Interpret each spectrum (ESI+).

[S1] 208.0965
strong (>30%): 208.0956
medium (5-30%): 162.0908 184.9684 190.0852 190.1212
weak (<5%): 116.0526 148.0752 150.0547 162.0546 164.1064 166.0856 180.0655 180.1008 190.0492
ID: Composition C11H14NO3+; not identified further. Retention time: 1.1 min.
Peaks: 148.0752: C9H10NO+ (C2H4O2 lost); 150.0547: C8H8NO2+ (C3H6O lost); 162.0546: C9H8NO2+ (C2H6O lost); 162.0908: C10H12NO+ (CH2O2 lost); 164.1064: C10H14NO+ (CO2 lost); 166.0856: C9H12NO2+ (C2H2O lost); 180.0655: C9H10NO3+ (C2H4 lost); 180.1008: C10H14NO2+ (CO lost); 190.0852: C11H12NO2+ (H2O lost); 208.0956: C11H14NO3+ precursor

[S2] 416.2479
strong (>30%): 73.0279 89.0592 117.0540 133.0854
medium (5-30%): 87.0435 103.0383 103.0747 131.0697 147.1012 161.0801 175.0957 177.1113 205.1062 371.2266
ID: Likely formula C17H34O10 ([M+NH4]+, ion C17H38NO10+). Retention time: 3.9 min.
Peaks: 73.0279: C3H5O2+; 87.0435: C4H7O2+; 89.0592: C4H9O2+; 103.0383: C4H7O3+; 103.0747: C5H11O2+; 117.0540: C5H9O3+; 131.0697: C6H11O3+; 133.0854: C6H13O3+; 147.1012: C7H15O3+; 161.0801: C7H13O4+; 175.0957: C8H15O4+; 177.1113: C8H17O4+; 205.1062: C9H17O5+; 371.2266: C16H35O9+ (CH3NO lost)
Candidates for C17H34O10 [M+NH4]+, with the chance of each: COC(=O)COCCOCCOCCOCCOCCOCCOCCO: 0.21; O=COCCOCCOCCOCCOCCOCCOCCOCCO (in silico): 0.10; O=C(O)CCOCCOCCOCCOCCOCCOCCOCCO: 0.05; not listed: 0.64

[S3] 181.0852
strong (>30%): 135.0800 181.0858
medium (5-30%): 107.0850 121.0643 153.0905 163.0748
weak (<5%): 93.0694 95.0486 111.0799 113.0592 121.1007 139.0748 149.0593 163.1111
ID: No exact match. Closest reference: 3,4-dihydroxyphenylglycol, OCC(O)c1ccc(O)c(O)c1 ([M+H-H2O]+ 153.0546), shifted by +28.0313 (+C2H4). Ion formula C10H13O3+. The formula is firmer than the structure. Retention time: 3.2 min.
Peaks: 93.0694: C7H9+ (C3H4O3 lost); 95.0486: C6H7O+ (C4H6O2 lost); 107.0850: C8H11+ (C2H2O3 lost); 111.0799: C7H11O+ (C3H2O2 lost); 121.0643: C8H9O+ (C2H4O2 lost); 135.0800: C9H11O+ (CH2O2 lost); 139.0748: C8H11O2+ (C2H2O lost); 153.0905: C9H13O2+ (CO lost); 163.0748: C10H11O2+ (H2O lost); 181.0858: C10H13O3+ precursor

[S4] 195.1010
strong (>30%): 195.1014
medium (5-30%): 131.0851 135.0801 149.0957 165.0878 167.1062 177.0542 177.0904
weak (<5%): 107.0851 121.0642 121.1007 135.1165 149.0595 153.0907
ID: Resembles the [M+H]+ spectrum of Terrecyclic Acid (C=C1C(=O)CC2C3CCC(C(=O)O)C12CC3(C)C, m/z 249.1485); the precursor differs by -C4H6. Formula C11H14O3, [M+H]+. Treat the relationship as a lead only. Retention time: 3.9 min.
Peaks: 107.0851: C8H11+ (C3H4O3 lost); 121.0642: C8H9O+ (C3H6O2 lost); 121.1007: C9H13+ (C2H2O3 lost); 131.0851: C10H11+ (CH2O2 + H2O lost); 135.0801: C9H11O+ (C2H4O2 lost); 149.0957: C10H13O+ (CH2O2 lost); 153.0907: C9H13O2+ (C2H2O lost); 167.1062: C10H15O2+ (CO lost); 177.0904: C11H13O2+ (H2O lost); 195.1014: C11H15O3+ precursor

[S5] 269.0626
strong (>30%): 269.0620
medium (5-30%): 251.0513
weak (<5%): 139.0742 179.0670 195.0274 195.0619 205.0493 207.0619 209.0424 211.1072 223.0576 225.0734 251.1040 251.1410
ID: Likely formula C10H14O7 ([M+Na]+, ion C10H14NaO7+). Retention time: 1.3 min.
Peaks: 139.0742: C8H11O2+; 179.0670: C8H12NaO3+ (C2H2O4 lost); 195.0274: C9H7O5+ (CH7NaO2 lost); 195.0619: C8H12NaO4+ (C2H2O3 lost); 207.0619: C9H12NaO4+ (CH2O3 lost); 223.0576: C9H12NaO5+ (CH2O2 lost); 225.0734: C9H14NaO5+ (CO2 lost); 251.0513: C10H12NaO6+ (H2O lost); 269.0620: C10H14NaO7+ precursor

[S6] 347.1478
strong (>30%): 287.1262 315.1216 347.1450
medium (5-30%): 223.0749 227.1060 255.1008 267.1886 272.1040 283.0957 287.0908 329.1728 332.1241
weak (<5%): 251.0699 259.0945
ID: Composition C19H23O6+; not identified further. Retention time: 6.4 min.
Peaks: 227.1060: C15H15O2+; 255.1008: C16H15O3+ (C3H8O3 lost); 283.0957: C17H15O4+ (C2H8O2 lost); 287.0908: C16H15O5+ (C3H8O lost); 287.1262: C17H19O4+ (C2H4O2 lost); 315.1216: C18H19O5+ (CH4O lost); 347.1450: C19H23O6+ precursor

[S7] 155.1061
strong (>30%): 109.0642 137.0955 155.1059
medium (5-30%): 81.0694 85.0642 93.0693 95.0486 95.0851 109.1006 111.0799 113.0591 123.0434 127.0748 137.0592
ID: Composition C9H15O2+; not identified further. Retention time: 3.8 min.
Peaks: 81.0694: C6H9+ (C3H6O2 lost); 85.0642: C5H9O+ (C4H6O lost); 93.0693: C7H9+ (C2H6O2 lost); 95.0486: C6H7O+ (C3H8O lost); 95.0851: C7H11+ (C2H4O2 lost); 109.0642: C7H9O+ (C2H6O lost); 109.1006: C8H13+ (CH2O2 lost); 111.0799: C7H11O+ (C2H4O lost); 113.0591: C6H9O2+ (C3H6 lost); 127.0748: C7H11O2+ (C2H4 lost); 137.0955: C9H13O+ (H2O lost); 155.1059: C9H15O2+ precursor

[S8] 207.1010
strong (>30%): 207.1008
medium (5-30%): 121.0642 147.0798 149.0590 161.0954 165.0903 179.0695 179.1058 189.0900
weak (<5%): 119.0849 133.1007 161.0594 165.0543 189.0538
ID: Composition C12H15O3+; not identified further. Retention time: 3.4 min.
Peaks: 119.0849: C9H11+ (C3H4O3 lost); 121.0642: C8H9O+ (C4H6O2 lost); 133.1007: C10H13+ (C2H2O3 lost); 147.0798: C10H11O+ (C2H4O2 lost); 149.0590: C9H9O2+ (C3H6O lost); 161.0594: C10H9O2+ (C2H6O lost); 161.0954: C11H13O+ (CH2O2 lost); 165.0543: C9H9O3+ (C3H6 lost); 165.0903: C10H13O2+ (C2H2O lost); 179.0695: C10H11O3+ (C2H4 lost); 179.1058: C11H15O2+ (CO lost); 189.0900: C12H13O2+ (H2O lost); 207.1008: C12H15O3+ precursor

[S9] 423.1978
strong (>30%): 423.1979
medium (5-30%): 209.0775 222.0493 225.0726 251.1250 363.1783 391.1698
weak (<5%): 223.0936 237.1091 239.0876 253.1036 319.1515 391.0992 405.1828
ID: Composition C20H32NaO8+; not identified further. Retention time: 6.4 min.
Peaks: 209.0775: C9H14NaO4+; 222.0493: C9H11NaO5+•; 223.0936: C10H16NaO4+; 225.0726: C9H14NaO5+; 237.1091: C11H18NaO4+; 239.0876: C10H16NaO5+; 251.1250: C12H20NaO4+; 253.1036: C11H18NaO5+; 363.1783: C20H27O6+ (H5NaO2 lost); 423.1979: C20H32NaO8+ precursor

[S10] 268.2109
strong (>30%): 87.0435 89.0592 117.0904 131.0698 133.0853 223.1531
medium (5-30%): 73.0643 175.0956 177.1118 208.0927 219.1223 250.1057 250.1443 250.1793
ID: Likely formula C12H26O5 ([M+NH4]+, ion C12H30NO5+). Likely class: Organooxygen compounds. Retention time: 3.2 min.
Peaks: 73.0643: C4H9O+; 87.0435: C4H7O2+; 89.0592: C4H9O2+; 117.0904: C6H13O2+; 131.0698: C6H11O3+; 133.0853: C6H13O3+; 223.1531: C10H23O5+ (C2H7N lost)
Candidates for C12H26O5 [M+NH4]+, with the chance of each: 3,6,9,12,15-Pentaoxaheptadecane, CCOCCOCCOCCOCCOCC: 0.10; not listed: 0.90

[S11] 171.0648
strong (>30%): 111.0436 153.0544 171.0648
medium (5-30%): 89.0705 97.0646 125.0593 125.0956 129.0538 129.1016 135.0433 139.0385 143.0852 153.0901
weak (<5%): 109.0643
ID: Formula only (level 4): C8H10O4, [M+H]+. Retention time: 1.3 min.
Peaks: 97.0646: C6H9O+ (C2H2O3 lost); 109.0643: C7H9O+ (CH2O3 lost); 111.0436: C6H7O2+ (C2H4O2 lost); 125.0593: C7H9O2+ (CH2O2 lost); 129.0538: C6H9O3+ (C2H2O lost); 135.0433: C8H7O2+ (2 H2O lost); 139.0385: C7H7O3+ (CH4O lost); 153.0544: C8H9O3+ (H2O lost); 171.0648: C8H11O4+ precursor

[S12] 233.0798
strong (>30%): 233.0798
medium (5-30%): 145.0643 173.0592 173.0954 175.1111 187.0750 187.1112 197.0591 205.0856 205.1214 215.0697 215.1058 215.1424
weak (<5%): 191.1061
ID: Composition C13H13O4+; not identified further. Retention time: 5.7 min.
Peaks: 145.0643: C10H9O+ (C3H4O3 lost); 173.0592: C11H9O2+ (C2H4O2 lost); 187.0750: C12H11O2+ (CH2O2 lost); 197.0591: C13H9O2+ (2 H2O lost); 205.0856: C12H13O3+ (CO lost); 215.0697: C13H11O3+ (H2O lost); 233.0798: C13H13O4+ precursor

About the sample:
Source given for the study: environmental samples
Instrument: LTQ Orbitrap Elite
Run details: material: sea spray aerosol on filter
Data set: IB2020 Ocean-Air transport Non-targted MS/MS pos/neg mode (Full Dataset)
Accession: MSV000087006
